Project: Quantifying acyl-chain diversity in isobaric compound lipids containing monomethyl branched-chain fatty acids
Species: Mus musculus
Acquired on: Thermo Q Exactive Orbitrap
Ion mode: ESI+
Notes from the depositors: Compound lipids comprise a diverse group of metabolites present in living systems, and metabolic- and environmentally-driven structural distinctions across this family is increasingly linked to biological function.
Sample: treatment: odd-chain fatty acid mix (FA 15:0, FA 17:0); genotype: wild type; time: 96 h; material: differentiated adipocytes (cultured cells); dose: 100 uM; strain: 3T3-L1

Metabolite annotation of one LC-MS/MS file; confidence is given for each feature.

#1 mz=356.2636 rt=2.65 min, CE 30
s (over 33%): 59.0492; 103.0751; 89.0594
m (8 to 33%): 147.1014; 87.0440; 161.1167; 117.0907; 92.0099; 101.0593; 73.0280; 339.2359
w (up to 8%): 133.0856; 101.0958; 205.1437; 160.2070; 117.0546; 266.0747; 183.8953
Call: Ion C16H38NO7+, likely [M+NH4]+ of C16H34O7; structure open.
Peak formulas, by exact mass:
  339.2359: C16H35O7+ (loss of NH3)
  161.1167: C8H17O3+
  147.1014: C7H15O3+
  133.0856: C6H13O3+
  117.0907: C6H13O2+
  103.0751: C5H11O2+
  101.0958: C6H13O+
  101.0593: C5H9O2+
  89.0594: C4H9O2+
  87.0440: C4H7O2+
  73.0280: C3H5O2+
  59.0492: C3H7O+

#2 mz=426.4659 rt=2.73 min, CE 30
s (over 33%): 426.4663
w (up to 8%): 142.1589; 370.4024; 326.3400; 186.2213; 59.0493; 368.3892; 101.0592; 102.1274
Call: Ion C28H60NO+, likely [M]+ of C28H60NO; structure open.
Candidates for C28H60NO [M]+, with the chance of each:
  CCCC[N+](CCCC)(CCCC)CCCCCCCCCCCCCCCCO (in silico) (0.20)
  none of these (0.80)
Peak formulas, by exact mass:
  426.4663: precursor
  370.4024: C24H52NO+ (loss of C4H8)
  326.3400: C21H44NO+
  186.2213: C12H28N+
  142.1589: C9H20N+
  102.1274: C6H16N+
  59.0493: C3H7O+

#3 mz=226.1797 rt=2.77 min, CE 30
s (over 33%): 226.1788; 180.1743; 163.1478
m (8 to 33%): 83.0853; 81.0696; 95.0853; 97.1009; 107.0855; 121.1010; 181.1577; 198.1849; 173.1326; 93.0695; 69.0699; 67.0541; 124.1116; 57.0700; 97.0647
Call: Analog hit: FA 13:1;O2 | [M+H-H2O]+ | delta -0.9840 | +HN -O. Ion formula C13H24NO2+. Suggests O replaced by NH (such as acid to amide). The link is tentative.
Peak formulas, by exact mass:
  226.1788: precursor
  181.1577: C12H21O+ (loss of CH3NO)
  180.1743: C12H22N+ (loss of CH2O2)
  163.1478: C12H19+ (loss of CH5NO2)
  124.1116: C8H14N+
  121.1010: C9H13+
  107.0855: C8H11+
  97.1009: C7H13+
  97.0647: C6H9O+
  95.0853: C7H11+
  93.0695: C7H9+
  83.0853: C6H11+
  81.0696: C6H9+
  69.0699: C5H9+
  67.0541: C5H7+
  57.0700: C4H9+

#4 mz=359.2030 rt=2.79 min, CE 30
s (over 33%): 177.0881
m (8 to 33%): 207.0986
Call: Ion formula C14H27N6O5+; adduct and structure open. Class: Organonitrogen compounds.
Candidates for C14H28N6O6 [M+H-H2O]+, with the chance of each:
  COCN(CO)c1nc(N(COC)COC)nc(N(COC)COC)n1 (0.30)
  none of these (0.70)
Peak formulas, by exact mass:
  177.0881: C7H9N6+

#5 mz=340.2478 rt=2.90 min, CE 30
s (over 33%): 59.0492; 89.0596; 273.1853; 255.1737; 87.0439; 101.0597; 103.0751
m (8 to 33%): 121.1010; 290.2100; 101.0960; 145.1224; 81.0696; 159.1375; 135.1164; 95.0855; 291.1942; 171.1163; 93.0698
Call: Ion formula C19H34NO4+; adduct and structure open.
Peak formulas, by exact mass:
  291.1942: C18H27O3+ (loss of CH7NO)
  290.2100: C18H28NO2+ (loss of CH6O2)
  255.1737: C18H23O+ (loss of CH11NO3)
  171.1163: C13H15+
  159.1375: C9H19O2+
  145.1224: C8H17O2+
  135.1164: C10H15+
  121.1010: C9H13+
  103.0751: C5H11O2+
  101.0960: C6H13O+
  101.0597: C5H9O2+
  95.0855: C7H11+
  93.0698: C7H9+
  87.0439: C4H7O2+
  81.0696: C6H9+
  59.0492: C3H7O+

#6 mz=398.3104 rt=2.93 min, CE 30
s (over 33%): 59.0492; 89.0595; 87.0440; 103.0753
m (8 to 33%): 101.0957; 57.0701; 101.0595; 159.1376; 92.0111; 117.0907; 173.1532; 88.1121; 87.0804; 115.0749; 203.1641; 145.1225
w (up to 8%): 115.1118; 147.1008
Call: Ion C19H44NO7+, likely [M+NH4]+ of C19H40O7; structure open.
Candidates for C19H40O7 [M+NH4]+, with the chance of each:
  CCCCOCCOCCOCCOCCOCCOCCOCCC (0.11)
  none of these (0.89)
Peak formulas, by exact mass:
  203.1641: C11H23O3+
  173.1532: C10H21O2+
  159.1376: C9H19O2+
  147.1008: C7H15O3+
  145.1225: C8H17O2+
  117.0907: C6H13O2+
  115.1118: C7H15O+
  115.0749: C6H11O2+
  103.0753: C5H11O2+
  101.0957: C6H13O+
  101.0595: C5H9O2+
  89.0595: C4H9O2+
  87.0804: C5H11O+
  87.0440: C4H7O2+
  59.0492: C3H7O+
  57.0701: C4H9+

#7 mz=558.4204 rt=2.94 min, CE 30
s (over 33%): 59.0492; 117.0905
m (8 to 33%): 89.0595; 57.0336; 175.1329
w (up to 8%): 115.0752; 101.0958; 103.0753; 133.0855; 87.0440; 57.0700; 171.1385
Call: [M+NH4]+ of C27H56O10: PPG (9), CC(O)COC(C)COC(C)COC(C)COC(C)COC(C)COC(C)COC(C)COC(C)CO. Class: Organooxygen compounds.
Candidates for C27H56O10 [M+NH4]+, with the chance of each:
  PPG (9), CC(O)COC(C)COC(C)COC(C)COC(C)COC(C)COC(C)COC(C)COC(C)CO (0.94)
  none of these (0.06)
Peak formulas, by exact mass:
  175.1329: C9H19O3+
  133.0855: C6H13O3+
  117.0905: C6H13O2+
  115.0752: C6H11O2+
  103.0753: C5H11O2+ from *C(C)OCC(C)O
  101.0958: C6H13O+
  89.0595: C4H9O2+ from *COC(C)CO
  87.0440: C4H7O2+
  59.0492: C3H7O+
  57.0336: C3H5O+

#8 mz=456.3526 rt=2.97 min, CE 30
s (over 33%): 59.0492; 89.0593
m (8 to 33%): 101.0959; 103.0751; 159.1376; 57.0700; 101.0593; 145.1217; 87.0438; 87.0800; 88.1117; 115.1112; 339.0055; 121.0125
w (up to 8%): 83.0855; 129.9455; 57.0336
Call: Ion C22H50NO8+, likely [M+NH4]+ of C22H46O8; structure open.
Peak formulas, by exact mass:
  159.1376: C9H19O2+
  145.1217: C8H17O2+
  121.0125: C3H5O5+
  115.1112: C7H15O+
  103.0751: C5H11O2+
  101.0959: C6H13O+
  101.0593: C5H9O2+
  89.0593: C4H9O2+
  87.0800: C5H11O+
  87.0438: C4H7O2+
  83.0855: C6H11+
  59.0492: C3H7O+
  57.0700: C4H9+
  57.0336: C3H5O+

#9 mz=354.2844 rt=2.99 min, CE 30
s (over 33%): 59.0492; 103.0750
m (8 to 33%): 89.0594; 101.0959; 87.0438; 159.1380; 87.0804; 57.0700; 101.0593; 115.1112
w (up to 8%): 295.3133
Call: Ion C17H40NO6+, likely [M+NH4]+ of C17H36O6; structure open. Class: Organooxygen compounds.
Candidates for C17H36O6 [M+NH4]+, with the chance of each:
  CCCCOCCOCCOCOCCOCCOCCCC (0.42)
  none of these (0.58)
Peak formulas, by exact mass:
  159.1380: C9H19O2+
  115.1112: C7H15O+
  103.0750: C5H11O2+
  101.0959: C6H13O+
  101.0593: C5H9O2+
  89.0594: C4H9O2+
  87.0804: C5H11O+
  87.0438: C4H7O2+
  59.0492: C3H7O+
  57.0700: C4H9+

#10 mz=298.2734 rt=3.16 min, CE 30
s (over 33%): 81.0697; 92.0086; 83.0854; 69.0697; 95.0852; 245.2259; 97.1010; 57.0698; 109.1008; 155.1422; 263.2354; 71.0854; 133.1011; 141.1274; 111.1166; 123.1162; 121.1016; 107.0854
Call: Ion formula C18H36NO2+; adduct and structure open.
Peak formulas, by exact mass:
  263.2354: C18H31O+ (loss of H2O + NH3)
  245.2259: C18H29+ (loss of 2 H2O + NH3)
  155.1422: C10H19O+
  141.1274: C9H17O+
  133.1011: C10H13+
  123.1162: C9H15+
  121.1016: C9H13+
  111.1166: C8H15+
  109.1008: C8H13+
  107.0854: C8H11+
  97.1010: C7H13+
  95.0852: C7H11+
  83.0854: C6H11+
  81.0697: C6H9+
  71.0854: C5H11+
  69.0697: C5H9+
  57.0698: C4H9+

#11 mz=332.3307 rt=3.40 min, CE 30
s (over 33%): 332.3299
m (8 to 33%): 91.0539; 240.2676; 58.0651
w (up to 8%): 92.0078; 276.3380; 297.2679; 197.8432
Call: Ion formula C23H42N+; adduct and structure open.
Peak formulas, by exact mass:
  332.3299: precursor
  240.2676: C16H34N+ (loss of C7H8)
  91.0539: C7H7+
  58.0651: C3H8N+

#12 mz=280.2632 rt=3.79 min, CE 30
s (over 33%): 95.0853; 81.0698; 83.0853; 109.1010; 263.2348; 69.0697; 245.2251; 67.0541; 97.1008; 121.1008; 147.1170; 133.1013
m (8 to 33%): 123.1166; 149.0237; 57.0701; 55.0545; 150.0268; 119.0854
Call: Ion formula C18H34NO+; adduct and structure open.
Peak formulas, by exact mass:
  245.2251: C18H29+ (loss of H2O + NH3)
  147.1170: C11H15+
  133.1013: C10H13+
  123.1166: C9H15+
  121.1008: C9H13+
  119.0854: C9H11+
  109.1010: C8H13+
  97.1008: C7H13+
  95.0853: C7H11+
  83.0853: C6H11+
  81.0698: C6H9+
  69.0697: C5H9+
  67.0541: C5H7+
  57.0701: C4H9+
  55.0545: C4H7+

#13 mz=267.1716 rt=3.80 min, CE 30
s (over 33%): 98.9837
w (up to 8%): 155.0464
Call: [M+H]+ of C12H27O4P: Tributyl phosphate, CCCCOP(=O)(OCCCC)OCCCC.
Candidates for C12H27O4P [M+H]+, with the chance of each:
  Tributyl phosphate, CCCCOP(=O)(OCCCC)OCCCC (0.91)
  none of these (0.09)
Peak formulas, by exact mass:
  155.0464: C4H12O4P+
  98.9837: H4O4P+

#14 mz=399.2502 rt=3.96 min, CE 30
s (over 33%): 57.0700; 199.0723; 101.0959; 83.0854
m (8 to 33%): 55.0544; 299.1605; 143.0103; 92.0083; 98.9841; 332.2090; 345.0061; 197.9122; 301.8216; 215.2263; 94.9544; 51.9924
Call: [M+H]+ of C18H39O7P: Tri(butoxyethyl)phosphate, CCCCOCCOP(=O)(OCCOCCCC)OCCOCCCC.
Candidates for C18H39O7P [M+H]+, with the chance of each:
  Tri(butoxyethyl)phosphate, CCCCOCCOP(=O)(OCCOCCCC)OCCOCCCC (0.94)
  none of these (0.06)
Peak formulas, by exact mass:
  299.1605: C12H28O6P+ from *OP(=O)(OCCOCCCC)OCCOCCCC
  199.0723: C6H16O5P+
  143.0103: C2H8O5P+
  101.0959: C6H13O+ from *CCOCCCC
  98.9841: H4O4P+
  83.0854: C6H11+
  57.0700: C4H9+ from *CCCC
  55.0544: C4H7+

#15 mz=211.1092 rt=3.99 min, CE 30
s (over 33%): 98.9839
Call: Ion C8H20O4P+, likely [M+H]+ of C8H19O4P; structure open.
Candidates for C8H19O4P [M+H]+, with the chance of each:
  Di-n-butyl phosphate, CCCCOP(=O)(O)OCCCC (0.17)
  bis(2-methylpropyl) hydrogen phosphate, CC(C)COP(=O)(O)OCC(C)C (0.03)
  none of these (0.80)
Peak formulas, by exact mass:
  98.9839: H4O4P+

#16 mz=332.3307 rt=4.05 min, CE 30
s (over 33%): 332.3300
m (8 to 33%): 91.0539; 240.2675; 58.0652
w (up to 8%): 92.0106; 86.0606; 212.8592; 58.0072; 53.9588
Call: Ion formula C23H42N+; adduct and structure open. Class: Benzene and substituted derivatives.
Peak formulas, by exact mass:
  332.3300: precursor
  240.2675: C16H34N+ (loss of C7H8)
  91.0539: C7H7+
  58.0652: C3H8N+

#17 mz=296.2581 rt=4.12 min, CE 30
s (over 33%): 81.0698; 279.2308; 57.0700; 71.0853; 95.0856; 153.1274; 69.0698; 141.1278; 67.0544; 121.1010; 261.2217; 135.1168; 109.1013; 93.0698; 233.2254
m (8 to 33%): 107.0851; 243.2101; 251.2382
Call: Ion formula C18H34NO2+; adduct and structure open.
Peak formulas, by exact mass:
  279.2308: C18H31O2+ (loss of NH3)
  243.2101: C18H27+ (loss of 2 H2O + NH3)
  233.2254: C17H29+ (loss of CH5NO2)
  153.1274: C10H17O+
  141.1278: C9H17O+
  135.1168: C10H15+
  121.1010: C9H13+
  109.1013: C8H13+
  107.0851: C8H11+
  95.0856: C7H11+
  93.0698: C7H9+
  81.0698: C6H9+
  71.0853: C5H11+
  69.0698: C5H9+
  67.0544: C5H7+
  57.0700: C4H9+

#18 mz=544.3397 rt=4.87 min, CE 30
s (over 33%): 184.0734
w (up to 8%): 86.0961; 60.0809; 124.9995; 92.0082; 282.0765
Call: Level 3: LPC 20:4 | C28H50NO7P | [M+H]+. Double-bond position and branching are not determined.
Peak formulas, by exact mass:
  184.0734: C5H15NO4P+
  86.0961: C5H12N+

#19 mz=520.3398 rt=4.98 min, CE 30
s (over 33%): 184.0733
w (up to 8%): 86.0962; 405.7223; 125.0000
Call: Lipid: LPC 18:2 (C26H50NO7P, [M+H]+). The chain is known only by its carbons and double bonds.
Peak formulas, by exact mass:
  184.0733: C5H15NO4P+
  86.0962: C5H12N+

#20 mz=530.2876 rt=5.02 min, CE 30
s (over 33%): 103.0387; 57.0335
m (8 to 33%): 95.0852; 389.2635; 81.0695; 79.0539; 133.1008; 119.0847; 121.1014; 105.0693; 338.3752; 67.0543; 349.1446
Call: Ion formula C26H45NO8P+; adduct and structure open. Class: Glycerophospholipids.
Peak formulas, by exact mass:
  133.1008: C10H13+
  121.1014: C9H13+
  119.0847: C9H11+
  105.0693: C8H9+
  103.0387: C4H7O3+
  95.0852: C7H11+
  81.0695: C6H9+
  79.0539: C6H7+
  67.0543: C5H7+
  57.0335: C3H5O+

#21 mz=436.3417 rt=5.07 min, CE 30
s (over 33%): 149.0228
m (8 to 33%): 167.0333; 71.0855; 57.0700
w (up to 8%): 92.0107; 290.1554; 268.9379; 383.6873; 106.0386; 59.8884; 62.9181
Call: Ion C26H46NO4+, likely [M+NH4]+ of C26H42O4; structure open.
Candidates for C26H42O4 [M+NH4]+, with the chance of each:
  Dinonyl phthalate, CCCCCCCCCOC(=O)c1ccccc1C(=O)OCCCCCCCCC (0.11)
  Octyl decyl phthalate, CCCCCCCCCCOC(=O)c1ccccc1C(=O)OCCCCCCCC (0.05)
  1-O-heptyl 2-O-undecyl benzene-1,2-dicarboxylate, CCCCCCCCCCCOC(=O)c1ccccc1C(=O)OCCCCCCC (0.04)
  bis(2-ethylheptyl) benzene-1,2-dicarboxylate, CCCCCC(CC)COC(=O)c1ccccc1C(=O)OCC(CC)CCCCC (0.03)
  none of these (0.77)
Peak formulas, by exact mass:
  167.0333: C8H7O4+
  149.0228: C8H5O3+
  71.0855: C5H11+
  57.0700: C4H9+

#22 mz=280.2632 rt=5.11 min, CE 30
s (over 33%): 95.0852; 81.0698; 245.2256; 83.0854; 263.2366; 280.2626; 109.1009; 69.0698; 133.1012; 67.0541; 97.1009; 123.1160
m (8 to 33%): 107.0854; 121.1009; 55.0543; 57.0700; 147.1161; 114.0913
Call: Ion formula C18H34NO+; adduct and structure open.
Peak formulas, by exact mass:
  280.2626: precursor
  263.2366: C18H31O+ (loss of NH3)
  245.2256: C18H29+ (loss of H2O + NH3)
  147.1161: C11H15+
  133.1012: C10H13+
  123.1160: C9H15+
  121.1009: C9H13+
  114.0913: C6H12NO+
  109.1009: C8H13+
  107.0854: C8H11+
  97.1009: C7H13+
  95.0852: C7H11+
  83.0854: C6H11+
  81.0698: C6H9+
  69.0698: C5H9+
  67.0541: C5H7+
  57.0700: C4H9+
  55.0543: C4H7+

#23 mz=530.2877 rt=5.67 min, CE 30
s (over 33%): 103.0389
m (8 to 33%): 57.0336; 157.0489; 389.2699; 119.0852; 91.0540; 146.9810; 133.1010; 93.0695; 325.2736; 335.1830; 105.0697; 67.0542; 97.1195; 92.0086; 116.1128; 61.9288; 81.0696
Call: Ion formula C26H45NO8P+; adduct and structure open.
Peak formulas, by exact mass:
  325.2736: C20H37O3+
  157.0489: C7H9O4+
  133.1010: C10H13+
  119.0852: C9H11+
  105.0697: C8H9+
  103.0389: C4H7O3+
  93.0695: C7H9+
  91.0540: C7H7+
  81.0696: C6H9+
  67.0542: C5H7+
  57.0336: C3H5O+

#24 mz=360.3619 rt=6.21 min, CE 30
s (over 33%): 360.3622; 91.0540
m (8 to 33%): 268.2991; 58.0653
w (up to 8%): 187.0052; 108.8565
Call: [M]+ of C25H46N: Cetalkonium, CCCCCCCCCCCCCCCC[N+](C)(C)Cc1ccccc1, or an isomer much like it. Class: Benzene and substituted derivatives.
Candidates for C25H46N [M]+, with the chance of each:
  Cetalkonium, CCCCCCCCCCCCCCCC[N+](C)(C)Cc1ccccc1 (0.97)
  none of these (0.03)
Peak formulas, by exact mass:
  360.3622: precursor
  268.2991: C18H38N+ (loss of C7H8)
  91.0540: C7H7+
  58.0653: C3H8N+

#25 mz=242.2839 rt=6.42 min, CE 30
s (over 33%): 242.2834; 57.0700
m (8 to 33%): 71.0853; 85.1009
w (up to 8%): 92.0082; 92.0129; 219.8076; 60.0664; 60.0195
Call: Ion formula C16H36N+; adduct and structure open.
Peak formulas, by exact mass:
  242.2834: precursor
  85.1009: C6H13+
  71.0853: C5H11+
  57.0700: C4H9+

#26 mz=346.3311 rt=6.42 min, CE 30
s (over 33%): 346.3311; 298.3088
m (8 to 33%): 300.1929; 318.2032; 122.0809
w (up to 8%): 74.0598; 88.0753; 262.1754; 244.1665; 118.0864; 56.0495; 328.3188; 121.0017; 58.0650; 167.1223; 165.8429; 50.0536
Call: Ion formula C20H44NO3+; adduct and structure open.
Candidates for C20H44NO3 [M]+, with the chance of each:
  CCCCCCCCCCCCCCCC[N+](O)(CCO)CCO (in silico) (0.16)
  none of these (0.84)
Peak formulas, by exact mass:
  346.3311: precursor
  298.3088: C19H40NO+ (loss of CH4O2)
  122.0809: C4H12NO3+
  118.0864: C5H12NO2+
  88.0753: C4H10NO+
  74.0598: C3H8NO+
  58.0650: C3H8N+
  56.0495: C3H6N+

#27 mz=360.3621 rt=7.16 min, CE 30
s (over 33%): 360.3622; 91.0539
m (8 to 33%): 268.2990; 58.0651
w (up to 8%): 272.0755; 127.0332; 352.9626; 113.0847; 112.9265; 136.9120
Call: [M]+ of C25H46N: Cetalkonium, CCCCCCCCCCCCCCCC[N+](C)(C)Cc1ccccc1, or an isomer much like it.
Candidates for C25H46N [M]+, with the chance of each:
  Cetalkonium, CCCCCCCCCCCCCCCC[N+](C)(C)Cc1ccccc1 (0.96)
  none of these (0.04)
Peak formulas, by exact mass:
  360.3622: precursor
  268.2990: C18H38N+ (loss of C7H8)
  91.0539: C7H7+
  58.0651: C3H8N+

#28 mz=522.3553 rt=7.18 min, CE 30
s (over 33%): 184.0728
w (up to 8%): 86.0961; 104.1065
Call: Lipid: LPC 18:1 (C26H52NO7P, [M+H]+). The chain is known only by its carbons and double bonds.
Peak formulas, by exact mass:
  184.0728: C5H15NO4P+
  86.0961: C5H12N+

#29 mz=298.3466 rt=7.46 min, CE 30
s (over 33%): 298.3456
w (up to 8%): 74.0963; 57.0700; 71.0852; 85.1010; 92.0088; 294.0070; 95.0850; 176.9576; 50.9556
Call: Ion formula C20H44N+; adduct and structure open. Class: Organonitrogen compounds.
Peak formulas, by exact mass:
  298.3456: precursor
  85.1010: C6H13+
  74.0963: C4H12N+
  71.0852: C5H11+
  57.0700: C4H9+
